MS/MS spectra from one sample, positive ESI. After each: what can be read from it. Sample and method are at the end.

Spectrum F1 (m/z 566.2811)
strong (>30%): 155.0703 [C8H11O3+]
medium (5-30%): 87.0442 [C4H7O2+] 101.0598 [C5H9O2+] 119.0704 [C5H11O3+] 173.0810 [C8H13O4+] 205.1071 [C9H17O5+] 241.1071 [C12H17O5+] 259.1175 [C12H19O6+] 291.1436 [C13H23O7+] 345.1548 [C16H25O8+] 377.1809 [C17H29O9+ (C8H15NO4 lost)]
weak (<5%): 105.0548 187.0966 [C9H15O4+] 191.0915 273.1331
Interpretation: Ion C25H44NO13+, likely [M+NH4]+ of C25H40O13; structure open. Class: Carboxylic acids and derivatives. Confidence 0.99. RT = 558 s.
Possible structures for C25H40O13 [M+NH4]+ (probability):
- 16% COC(=O)CC(C)OC(=O)CC(C)OC(=O)CC(C)OC(=O)CC(C)OC(=O)CC(C)OC(=O)CC(C)O (in silico)
- 84% none of these

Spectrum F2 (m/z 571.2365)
strong (>30%): 571.2352 [C25H40NaO13+ (precursor)]
medium (5-30%): 195.0630 [C8H12NaO4+] 209.0785 [C9H14NaO4+] 213.0732 [C8H14NaO5+] 281.0996 [C12H18NaO6+] 295.1153 [C13H20NaO6+] 299.1096 [C12H20NaO7+] 381.1516 [C17H26NaO8+ (C8H14O5 lost)] 385.1470 [C16H26NaO9+ (C9H14O4 lost)] 467.1899 471.1839 [C20H32NaO11+ (C5H8O2 lost)]
weak (<5%): 89.0596 [C4H9O2+] 93.0699 [C7H9+] 95.0854 [C7H11+] 97.0648 [C6H9O+] 105.0702 [C8H9+] 107.0854 [C8H11+] 109.0649 [C7H9O+] 109.1015 [C8H13+] 111.0439 [C6H7O2+] 117.0544 [C5H9O3+] 119.0854 [C9H11+] 123.0804 [C8H11O+] 133.1010 [C10H13+] 149.0963 [C10H13O+] 169.1010 [C13H13+] 367.1366 [C16H24NaO8+] 447.3493
Interpretation: Ion C25H40NaO13+, likely [M+Na]+ of C25H40O13; structure open. Class: Carboxylic acids and derivatives. Confidence 0.96. RT = 558 s.
Possible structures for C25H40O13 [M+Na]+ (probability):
- 18% COC(=O)CC(C)OC(=O)CC(C)OC(=O)CC(C)OC(=O)CC(C)OC(=O)CC(C)OC(=O)CC(C)O (in silico)
- 4% CCC(O)C(=O)OC(CC)C(=O)OC(CC)C(=O)OC(CC)C(=O)OC(CC)C(=O)OC(CC)C(=O)OC
- 78% none of these

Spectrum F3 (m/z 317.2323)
strong (>30%): 85.1013 [C6H13+] 95.0855 [C7H11+] 113.0961 [C7H13O+] 137.0961 [C9H13O+ (C8H20O4 lost)] 155.1066 [C9H15O2+ (C8H18O3 lost)] 165.1274 [C11H17O+ (C6H16O4 lost)] 249.1848 [C16H25O2+ (CH8O3 lost)] 281.2108 [C17H29O3+ (2 H2O lost)]
medium (5-30%): 83.0857 [C6H11+] 91.0542 [C7H7+] 93.0699 [C7H9+] 97.0648 [C6H9O+] 99.0804 [C6H11O+] 107.0855 [C8H11+] 109.1012 [C8H13+] 111.0804 [C7H11O+] 119.0855 [C9H11+ (C8H22O5 lost)] 121.1012 [C9H13+ (C8H20O5 lost)] 133.1012 [C10H13+ (C7H20O5 lost)] 139.0753 [C8H11O2+ (C9H22O3 lost)] 143.0703 [C7H11O3+ (C10H22O2 lost)] 151.1118 [C10H15O+ (C7H18O4 lost)] 157.0861 [C8H13O3+ (C9H20O2 lost)] 165.0911 [C10H13O2+ (C7H20O3 lost)] 169.1223 [C10H17O2+ (C7H16O3 lost)] 189.1122 [C9H17O4+ (C8H16O lost)] 203.1795 [C15H23+ (C2H10O5 lost)] 231.1743 [C16H23O+ (CH10O4 lost)]
Interpretation: Ion C17H33O5+, likely [M+H]+ of C17H32O5; structure open. Confidence 0.97. RT = 560 s

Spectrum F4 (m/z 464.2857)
strong (>30%): 97.1013 [C7H13+] 125.0962 [C8H13O+] 189.1121 [C9H17O4+] 227.1278 [C12H19O4+] 245.1382 [C12H21O5+] 429.2490 [C22H37O8+ (H2O + NH3 lost)]
medium (5-30%): 79.0544 [C6H7+] 81.0701 [C6H9+] 83.0858 [C6H11+] 85.0286 [C4H5O2+] 93.0700 [C7H9+] 95.0856 [C7H11+] 99.0443 [C5H7O2+] 105.0701 [C8H9+] 107.0857 [C8H11+] 109.1015 [C8H13+] 111.0439 [C6H7O2+] 121.1010 [C9H13+] 133.1011 [C10H13+] 135.0805 [C9H11O+] 153.0909 [C9H13O2+] 171.1017 [C9H15O3+] 203.1276 [C10H19O4+] 229.1435 [C12H21O4+] 259.1539 [C13H23O5+] 329.1601 397.2186 447.3453
Interpretation: Ion C22H42NO9+, likely [M+NH4]+ of C22H38O9; structure open. Confidence 0.97. RT = 560 s.
Possible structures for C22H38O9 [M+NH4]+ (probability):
- 5% COC(=O)CCCCCCCC(=O)OCC(O)COC(=O)CCCCCCCC(=O)O (in silico)
- 4% COC(=O)CCCCCCCC(=O)OC(CO)COC(=O)CCCCCCCC(=O)O (in silico)
- 4% COC(=O)CCCCCCCC(=O)OCC(CO)OC(=O)CCCCCCCC(=O)O (in silico)
- 87% none of these

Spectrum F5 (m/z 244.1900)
strong (>30%): 212.1645 [C12H22NO2+ (CH4O lost)]
medium (5-30%): 100.0393 [C4H6NO2+ (C9H20O lost)] 115.0390 [C5H7O3+ (C8H19N lost)] 130.1590 [C8H20N+ (C5H6O3 lost)]
weak (<5%): 87.0441 244.1904 [C13H26NO3+ (precursor)]
Interpretation: Ion C13H26NO3+, likely [M+H]+ of C13H25NO3; structure open. Class: Fatty Acyls. Confidence 0.98. RT = 561 s.
Possible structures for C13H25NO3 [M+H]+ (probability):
- 24% methyl 4-[bis(2-methylpropyl)amino]-4-oxobutanoate, COC(=O)CCC(=O)N(CC(C)C)CC(C)C
- 15% CCCCN(CCCC)C(=O)CCC(=O)OC (in silico)
- 61% none of these

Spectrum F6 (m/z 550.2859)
strong (>30%): 111.0441 [C6H7O2+] 187.0966 [C9H15O4+] 201.1121 [C10H17O4+]
medium (5-30%): 83.0493 [C5H7O+] 101.0598 [C5H9O2+] 115.0753 [C6H11O2+] 129.0547 [C6H9O3+] 143.0704 [C7H11O3+] 161.0809 [C7H13O4+] 169.0861 [C9H13O3+] 373.1861 [C18H29O8+ (C7H15NO4 lost)] 387.2019 [C19H31O8+ (C6H13NO4 lost)]
weak (<5%): 81.0700 95.0491 95.0856 97.0649 99.0441 107.0854 109.0648 119.0856 121.1012 123.0806 [C8H11O+] 135.0803 [C9H11O+] 147.0653 227.1270 [C12H19O4+] 245.1387 447.3461 501.2124
Interpretation: Ion C25H44NO12+, likely [M+NH4]+ of C25H40O12; structure open. Class: Carboxylic acids and derivatives. Confidence 0.98. RT = 564 s

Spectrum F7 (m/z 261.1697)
strong (>30%): 111.0441 [C6H7O2+ (C7H18O3 lost)] 115.0754 [C6H11O2+ (C7H14O3 lost)] 129.0546 [C6H9O3+ (C7H16O2 lost)] 143.0703 [C7H11O3+ (C6H14O2 lost)] 155.0704 161.0810 [C7H13O4+ (C6H12O lost)] 187.0963 [C9H15O4+ (C4H10O lost)]
medium (5-30%): 81.0701 [C6H9+ (C7H16O5 lost)] 83.0493 [C5H7O+ (C8H18O4 lost)] 95.0856 [C7H11+ (C6H14O5 lost)] 97.0648 [C6H9O+ (C7H16O4 lost)] 105.0700 [C8H9+ (C5H16O5 lost)] 107.0856 [C8H11+ (C5H14O5 lost)] 125.0962 [C8H13O+ (C5H12O4 lost)] 133.1013 [C10H13+ (C3H12O5 lost)] 145.1012 [C11H13+ (C2H12O5 lost)] 159.0810 [C11H11O+ (C2H14O4 lost)] 159.1168 [C12H15+ (CH10O5 lost)] 173.0958 [C12H13O+ (CH12O4 lost)] 183.1166 187.1121 187.1479 201.0911 201.1270 205.1221 229.1223 243.0974 243.1384
Interpretation: Ion C13H25O5+, likely [M+H]+ of C13H24O5; structure open. Confidence 0.97. RT = 564 s.
Possible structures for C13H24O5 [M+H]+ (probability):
- 7% 1-O-(2-methoxyethyl) 6-O-(2-methylpropyl) hexanedioate, COCCOC(=O)CCCCC(=O)OCC(C)C
- 7% O=C(O)CCCCCC(=O)OCCCCCCO (in silico)
- 5% 1-O-butyl 6-O-(2-methoxyethyl) hexanedioate, CCCCOC(=O)CCCCC(=O)OCCOC
- 5% CCCCOCCOC(=O)CCCCCC(=O)O (in silico)
- 4% 6-O-(6-hydroxyhexyl) 1-O-methyl hexanedioate, COC(=O)CCCCC(=O)OCCCCCCO
- 72% none of these

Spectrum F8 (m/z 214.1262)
strong (>30%): 102.0009 [C3H4NOS+ (C8H16 lost)] 214.1260 [C11H20NOS+ (precursor)]
medium (5-30%): 141.0005
weak (<5%): 158.0271
Interpretation: C11H19NOS, seen as [M+H]+; assigned to Octhilinone, CCCCCCCCn1sccc1=O. Confidence 0.97. RT = 565 s.
Possible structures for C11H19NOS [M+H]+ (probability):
- 97% Octhilinone, CCCCCCCCn1sccc1=O
- 3% none of these

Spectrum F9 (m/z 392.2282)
strong (>30%): 111.0440 [C6H7O2+] 115.0753 [C6H11O2+] 143.0703 [C7H11O3+] 161.0808 [C7H13O4+] 215.1279 [C11H19O4+ (C7H15NO4 lost)]
medium (5-30%): 83.0492 [C5H7O+] 97.0648 [C6H9O+] 129.0546 [C6H9O3+] 183.1015 [C10H15O3+] 361.1859 [C17H29O8+ (CH5N lost)]
Interpretation: Ion C18H34NO8+, likely [M+NH4]+ of C18H30O8; structure open. Confidence 1.00. RT = 567 s.
Possible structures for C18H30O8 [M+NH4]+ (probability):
- 27% COC(=O)CCCCC(=O)OCCCCOC(=O)CCCCC(=O)OC
- 73% none of these

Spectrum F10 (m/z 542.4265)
strong (>30%): 89.0598 [C4H9O2+] 133.0860 [C6H13O3+]
medium (5-30%): 83.0857 [C6H11+] 95.0856 [C7H11+] 97.1012 [C7H13+] 101.0598 [C5H9O2+] 111.1169 [C8H15+] 177.1124 [C8H17O4+] 327.2013 [C14H31O8+] 507.3893 [C27H55O8+ (H2O + NH3 lost)]
weak (<5%): 81.0701 [C6H9+] 87.0441 [C4H7O2+] 107.0706 109.1013 117.0909 123.1169 125.1324 [C9H17+] 151.0966 221.1380 [C10H21O5+] 239.1485 [C10H23O6+] 283.1748 [C12H27O7+] 313.2733 447.3473
Interpretation: Ion C27H60NO9+, likely [M+NH4]+ of C27H56O9; structure open. Confidence 0.98. RT = 569 s

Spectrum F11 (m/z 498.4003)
strong (>30%): 89.0598 [C4H9O2+] 133.0860 [C6H13O3+] 283.1750 [C12H27O7+]
medium (5-30%): 81.0701 [C6H9+] 83.0857 [C6H11+] 95.0856 [C7H11+] 97.1013 [C7H13+] 105.0336 [C7H5O+] 109.1013 [C8H13+] 111.1169 [C8H15+] 135.0804 [C9H11O+] 177.1124 [C8H17O4+] 179.0703 [C10H11O3+] 209.1170 [C12H17O3+] 463.3630 [C25H51O7+ (H2O + NH3 lost)]
weak (<5%): 87.0442 93.0699 95.0492 99.0440 107.0703 123.1168 125.1324 [C9H17+] 151.0967 173.0961 [C12H13O+] 195.1224 239.1483 [C10H23O6+] 269.2469 [C17H33O2+] 447.3487
Interpretation: Ion C25H56NO8+, likely [M+NH4]+ of C25H52O8; structure open. Confidence 0.98. RT = 570 s

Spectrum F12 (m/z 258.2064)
strong (>30%): 198.1853 [C12H24NO+ (C2H4O2 lost)] 226.1804 [C13H24NO2+ (CH4O lost)]
medium (5-30%): 86.0602 [C4H8NO+ (C10H20O2 lost)] 101.0598 [C5H9O2+ (C9H19NO lost)] 114.0551 [C5H8NO2+ (C9H20O lost)] 129.0547 [C6H9O3+ (C8H19N lost)] 130.1591 [C8H20N+ (C6H8O3 lost)] 200.1646 [C11H22NO2+ (C3H6O lost)]
weak (<5%): 87.0442 99.0805 223.1696 [C14H23O2+ (H2O + NH3 lost)] 240.2688 241.1800 258.2032
Interpretation: Composition C14H28NO3+; not identified further. Class: Fatty Acyls. Confidence 1.00. RT = 571 s

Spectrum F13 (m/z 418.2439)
strong (>30%): 111.0441 [C6H7O2+] 129.0546 [C6H9O3+] 147.0652 [C6H11O4+] 201.1122 [C10H17O4+]
medium (5-30%): 101.0598 [C5H9O2+] 183.1017 [C10H15O3+] 255.1590 [C14H23O4+ (C6H13NO4 lost)] 329.1594 [C16H25O7+ (C4H11NO lost)] 401.2175 [C20H33O8+ (NH3 lost)]
weak (<5%): 83.0492 277.1749 311.1482
Interpretation: Composition C20H36NO8+; not identified further. Confidence 1.00. RT = 571 s

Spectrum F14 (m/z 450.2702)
strong (>30%): 83.0857 [C6H11+] 111.0805 [C7H11O+] 139.0754 [C8H11O2+] 157.0861 [C8H13O3+] 189.1122 [C9H17O4+] 213.1122 [C11H17O4+] 245.1384 [C12H21O5+] 415.2331 [C21H35O8+ (H2O + NH3 lost)]
medium (5-30%): 93.0699 [C7H9+] 95.0855 [C7H11+] 99.0441 [C5H7O2+] 125.0961 [C8H13O+] 129.0910 [C7H13O2+] 143.0704 [C7H11O3+] 143.1067 [C8H15O2+] 175.0967 [C8H15O4+]
weak (<5%): 79.0544 81.0700 97.0648 107.0858 111.0442 119.0856 121.0649 [C8H9O+] 135.0809 170.1174 171.1017 263.1050 447.3465
Interpretation: Ion C21H40NO9+, likely [M+NH4]+ of C21H36O9; structure open. Class: Glycerolipids. Confidence 0.99. RT = 574 s

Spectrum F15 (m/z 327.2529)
strong (>30%): 81.0701 [C6H9+] 85.1013 [C6H13+] 93.0700 [C7H9+] 95.0856 [C7H11+] 113.0961 [C7H13O+] 121.1012 [C9H13+] 139.1118 [C9H15O+ (C10H20O3 lost)] 183.1380 [C11H19O2+ (C8H16O2 lost)] 217.1436 [C11H21O4+ (C8H14 lost)] 277.2160 [C18H29O2+ (CH6O2 lost)] 295.2264 [C18H31O3+ (CH4O lost)] 309.2420 [C19H33O3+ (H2O lost)]
medium (5-30%): 79.0544 [C6H7+] 97.0649 [C6H9O+] 97.1012 [C7H13+] 99.0805 [C6H11O+] 107.0856 [C8H11+] 111.1169 [C8H15+] 119.0856 [C9H11+] 131.0856 [C10H11+ (C9H24O4 lost)] 135.1168 [C10H15+ (C9H20O4 lost)] 141.1273 [C9H17O+ (C10H18O3 lost)] 147.1169 [C11H15+ (C8H20O4 lost)] 149.0962 [C10H13O+ (C9H22O3 lost)] 151.1118 [C10H15O+ (C9H20O3 lost)] 155.1067 [C9H15O2+ (C10H20O2 lost)] 165.1275 [C11H17O+ (C8H18O3 lost)] 167.1067 [C10H15O2+ (C9H20O2 lost)]
Interpretation: Ion C19H35O4+, likely [M+H]+ of C19H34O4; structure open. Class: Fatty Acyls. Confidence 0.95. RT = 574 s

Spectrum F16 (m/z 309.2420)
strong (>30%): 277.2160 [C18H29O2+ (CH4O lost)] 309.2408 [C19H33O3+ (precursor)]
medium (5-30%): 79.0544 [C6H7+] 81.0701 [C6H9+] 91.0542 [C7H7+] 93.0699 [C7H9+] 95.0492 [C6H7O+] 95.0856 [C7H11+] 97.1012 [C7H13+] 99.0805 [C6H11O+] 105.0699 [C8H9+] 107.0856 [C8H11+] 109.1012 [C8H13+] 119.0855 [C9H11+ (C10H22O3 lost)] 121.1012 [C9H13+ (C10H20O3 lost)] 125.0962 [C8H13O+ (C11H20O2 lost)] 133.1012 [C10H13+ (C9H20O3 lost)] 135.1168 [C10H15+ (C9H18O3 lost)] 137.0962 [C9H13O+ (C10H20O2 lost)] 139.1118 [C9H15O+ (C10H18O2 lost)] 147.1169 [C11H15+ (C8H18O3 lost)] 149.0962 [C10H13O+ (C9H20O2 lost)] 151.1119 [C10H15O+ (C9H18O2 lost)] 161.1326 [C12H17+ (C7H16O3 lost)] 163.1118 [C11H15O+ (C8H18O2 lost)] 165.1275 [C11H17O+ (C8H16O2 lost)] 179.1431 [C12H19O+ (C7H14O2 lost)] 221.1538 [C14H21O2+ (C5H12O lost)]
Interpretation: Composition C19H33O3+; not identified further. Class: Fatty Acyls. Confidence 1.00. RT = 575 s

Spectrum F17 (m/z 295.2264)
strong (>30%): 97.1012 [C7H13+ (C11H18O3 lost)] 125.0961 [C8H13O+ (C10H18O2 lost)] 189.1123 277.2159 [C18H29O2+ (H2O lost)] 295.2260 [C18H31O3+ (precursor)]
medium (5-30%): 79.0544 [C6H7+] 81.0701 [C6H9+] 83.0857 [C6H11+] 91.0543 [C7H7+] 93.0699 [C7H9+] 95.0856 [C7H11+] 99.0805 [C6H11O+ (C12H20O2 lost)] 105.0699 [C8H9+ (C10H22O3 lost)] 107.0856 [C8H11+ (C10H20O3 lost)] 109.1012 [C8H13+ (C10H18O3 lost)] 113.0961 [C7H13O+ (C11H18O2 lost)] 119.0856 [C9H11+ (C9H20O3 lost)] 121.1012 [C9H13+ (C9H18O3 lost)] 133.1012 [C10H13+ (C8H18O3 lost)] 135.1168 [C10H15+ (C8H16O3 lost)] 145.1012 [C11H13+ (C7H18O3 lost)] 147.1168 [C11H15+ (C7H16O3 lost)] 151.1118 [C10H15O+ (C8H16O2 lost)] 155.1067 [C9H15O2+ (C9H16O lost)] 161.1326 [C12H17+ (C6H14O3 lost)] 163.1118 [C11H15O+ (C7H16O2 lost)] 165.1275 [C11H17O+ (C7H14O2 lost)] 259.2055 [C18H27O+ (2 H2O lost)]
Interpretation: Composition C18H31O3+; not identified further. Confidence 1.00. RT = 577 s

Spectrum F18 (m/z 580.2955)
strong (>30%): 83.0493 [C5H7O+] 87.0442 [C4H7O2+] 155.0704 [C8H11O3+] 280.2636 [C18H34NO+]
medium (5-30%): 81.0701 [C6H9+] 85.0647 [C5H9O+] 89.0597 [C4H9O2+] 91.0543 [C7H7+] 93.0701 [C7H9+] 95.0855 [C7H11+] 99.0440 [C5H7O2+] 101.0599 [C5H9O2+] 105.0699 [C8H9+] 115.0755 [C6H11O2+] 119.0705 [C5H11O3+] 119.0858 [C9H11+] 121.1014 [C9H13+] 133.0860 [C6H13O3+] 169.0864 [C9H13O3+] 173.0812 [C8H13O4+] 187.0971 [C9H15O4+] 191.0913 [C8H15O5+] 205.1072 [C9H17O5+] 241.1074 [C12H17O5+] 259.1175 [C12H19O6+] 273.1335 [C13H21O6+] 291.1438 [C13H23O7+] 447.3482
Interpretation: Composition C26H46NO13+; not identified further. Confidence 1.00. RT = 577 s

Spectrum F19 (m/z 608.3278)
strong (>30%): 111.0440 [C6H7O2+] 187.0965 [C9H15O4+] 201.1120 [C10H17O4+] 245.1382 [C12H21O5+]
medium (5-30%): 83.0492 [C5H7O+] 101.0597 [C5H9O2+] 115.0753 [C6H11O2+] 129.0546 [C6H9O3+] 143.0702 [C7H11O3+] 169.0859 [C9H13O3+] 227.1278 [C12H19O4+] 373.1857 [C18H29O8+] 387.2014 [C19H31O8+] 431.2275 [C21H35O9+ (C7H15NO4 lost)] 573.2908 [C28H45O12+ (H2O + NH3 lost)]
weak (<5%): 97.0648 161.0808 [C7H13O4+]
Interpretation: Ion C28H50NO13+, likely [M+NH4]+ of C28H46O13; structure open. Confidence 0.99. RT = 578 s

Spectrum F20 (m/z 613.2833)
strong (>30%): 613.2834 [C28H46NaO13+ (precursor)]
medium (5-30%): 111.0440 [C6H7O2+] 129.0546 [C6H9O3+] 183.0628 [C7H12NaO4+] 187.0965 [C9H15O4+] 201.1120 [C10H17O4+] 227.0892 [C9H16NaO5+] 267.1200 [C12H20NaO5+] 369.1521 [C16H26NaO8+] 409.1834 [C19H30NaO8+] 413.1782 [C18H30NaO9+] 453.2096 [C21H34NaO9+ (C7H12O4 lost)]
weak (<5%): 83.0492 [C5H7O+] 97.1012 [C7H13+] 101.0597 [C5H9O2+] 115.0753 [C6H11O2+] 125.0960 [C8H13O+] 143.0703 [C7H11O3+] 161.0809 [C7H13O4+] 169.0471 [C6H10NaO4+] 169.0859 [C9H13O3+] 191.0681 [C9H12NaO3+] 209.0785 [C9H14NaO4+] 223.0942 [C10H16NaO4+] 227.1250 [C10H20NaO4+] 245.1383 [C12H21O5+] 355.1362 [C15H24NaO8+] 555.2425
Interpretation: Ion C28H46NaO13+, likely [M+Na]+ of C28H46O13; structure open. Confidence 0.96. RT = 578 s

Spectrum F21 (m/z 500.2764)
strong (>30%): 91.0543 [C7H7+] 93.0699 [C7H9+] 359.2583 [C23H35O3+ (C2H8NO4P lost)]
medium (5-30%): 79.0544 [C6H7+] 81.0701 [C6H9+] 95.0856 [C7H11+] 97.0648 [C6H9O+] 105.0699 [C8H9+] 107.0856 [C8H11+] 109.1012 [C8H13+] 117.0699 [C9H9+] 119.0856 [C9H11+] 121.1012 [C9H13+] 129.0547 [C6H9O3+] 129.0696 [C10H9+] 131.0856 [C10H11+] 133.1012 [C10H13+] 135.1167 [C10H15+] 143.0856 [C11H11+] 145.1012 [C11H13+] 147.1169 [C11H15+] 157.1012 [C12H13+] 159.1170 [C12H15+] 171.1166 [C13H15+] 173.1326 [C13H17+] 185.1328 [C14H17+] 201.1638 [C15H21+] 447.3471
Interpretation: Level 3: LPE 20:5 | C25H42NO7P | [M+H]+. RT = 579 s

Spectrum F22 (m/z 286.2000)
strong (>30%): 100.0393 [C4H6NO2+ (C11H22O2 lost)] 132.0655 [C5H10NO3+ (C10H18O lost)] 142.0499 [C6H8NO3+ (C9H20O lost)] 174.0762 [C7H12NO4+ (C8H16 lost)]
medium (5-30%): 96.0444 [C5H6NO+ (C10H22O3 lost)] 114.0550 [C5H8NO2+ (C10H20O2 lost)] 118.0862 [C5H12NO2+ (C10H16O2 lost)] 156.0655 [C7H10NO3+ (C8H18O lost)] 286.2001 [C15H28NO4+ (precursor)]
weak (<5%): 82.0289 128.0705 244.1908
Interpretation: Composition C15H28NO4+; not identified further. Class: Carboxylic acids and derivatives. Confidence 0.97. RT = 580 s

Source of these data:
Source given for the study: environmental samples
Instrument: Q Exactive
Run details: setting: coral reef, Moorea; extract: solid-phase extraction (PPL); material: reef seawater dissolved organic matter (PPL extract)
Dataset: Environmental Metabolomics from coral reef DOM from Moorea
